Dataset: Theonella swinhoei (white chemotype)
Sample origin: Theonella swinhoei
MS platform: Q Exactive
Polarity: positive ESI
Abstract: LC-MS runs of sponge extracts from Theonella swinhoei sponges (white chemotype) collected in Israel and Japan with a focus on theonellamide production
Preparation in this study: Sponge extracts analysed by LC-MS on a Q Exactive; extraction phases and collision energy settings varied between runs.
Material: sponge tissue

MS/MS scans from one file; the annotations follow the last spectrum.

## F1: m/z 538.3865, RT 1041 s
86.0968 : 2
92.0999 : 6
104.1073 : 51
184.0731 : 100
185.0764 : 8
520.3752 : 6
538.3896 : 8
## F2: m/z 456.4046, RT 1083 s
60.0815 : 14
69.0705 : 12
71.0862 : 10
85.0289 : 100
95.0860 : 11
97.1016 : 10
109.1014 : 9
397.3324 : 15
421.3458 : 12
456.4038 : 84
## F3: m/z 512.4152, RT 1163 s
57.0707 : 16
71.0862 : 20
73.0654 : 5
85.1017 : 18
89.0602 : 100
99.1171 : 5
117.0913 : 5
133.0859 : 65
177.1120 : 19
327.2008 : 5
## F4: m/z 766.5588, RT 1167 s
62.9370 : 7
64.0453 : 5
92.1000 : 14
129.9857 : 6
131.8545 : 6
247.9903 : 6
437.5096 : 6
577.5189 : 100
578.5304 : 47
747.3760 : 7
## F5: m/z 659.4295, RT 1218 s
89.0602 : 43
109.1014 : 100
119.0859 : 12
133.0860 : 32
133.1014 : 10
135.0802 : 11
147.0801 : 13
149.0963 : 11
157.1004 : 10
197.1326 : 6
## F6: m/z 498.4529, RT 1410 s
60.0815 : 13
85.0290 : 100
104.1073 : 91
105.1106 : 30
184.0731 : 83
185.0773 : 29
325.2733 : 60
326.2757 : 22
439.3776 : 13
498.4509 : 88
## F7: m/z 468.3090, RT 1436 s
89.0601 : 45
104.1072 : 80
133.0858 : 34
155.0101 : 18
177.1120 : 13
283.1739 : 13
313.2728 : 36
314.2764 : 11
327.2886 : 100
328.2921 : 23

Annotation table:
F1 (538.3865): [M+H]+ of LPC 19:0, C27H56NO7P (rule-based lipid annotation).
Fragment ions: 538.3896: C27H57NO7P+ (precursor); 184.0731: C5H15NO4P+; 104.1073: C5H14NO+
F2 (456.4046): Level 3: CAR 20:0 | C27H53NO4 | [M+H]+.
Fragment ions: 456.4038: C27H54NO4+ (precursor); 397.3324: C24H45O4+ loss of C3H9N; 109.1014: C8H13+; 97.1016: C7H13+; 95.0860: C7H11+; 85.0289: C4H5O2+; 71.0862: C5H11+; 69.0705: C5H9+; 60.0815: C3H10N+
F3 (512.4152): No annotation.
F4 (766.5588): Precursor ion composition C40H81NO10P+; no structure assigned.
Fragment ions: 578.5304: C33H73NO4P+; 577.5189: C37H69O4+; 437.5096: C31H65+
F5 (659.4295): Tentative: Fucoxanthin (C42H58O6, [M+H]+), C1C(O)CC(C)(C)C2(CC(=O)C(C)=CC=CC(C)=CC=CC=C(C)C=CC=C(C)C=C=C3C(C)(C)CC(OC(C)=O)CC3(C)O)OC12C, or a close isomer. (Prenol lipids).
Fragment ions: 197.1326: C15H17+; 149.0963: C10H13O+; 147.0801: C10H11O+; 135.0802: C9H11O+; 133.1014: C10H13+; 119.0859: C9H11+; 109.1014: C8H13+
F6 (498.4529): acylcarnitine; CAR 23:0; C30H59NO4; [M+H]+.
Fragment ions: 498.4509: C30H60NO4+ (precursor); 104.1073: C5H14NO+; 85.0290: C4H5O2+; 60.0815: C3H10N+
F7 (468.3090): Formula only (level 4): ion C22H47NO7P+; adduct uncertain.
Fragment ions: 177.1120: C8H17O4+; 155.0101: C3H8O5P+; 133.0858: C6H13O3+; 104.1072: C5H14NO+; 89.0601: C4H9O2+
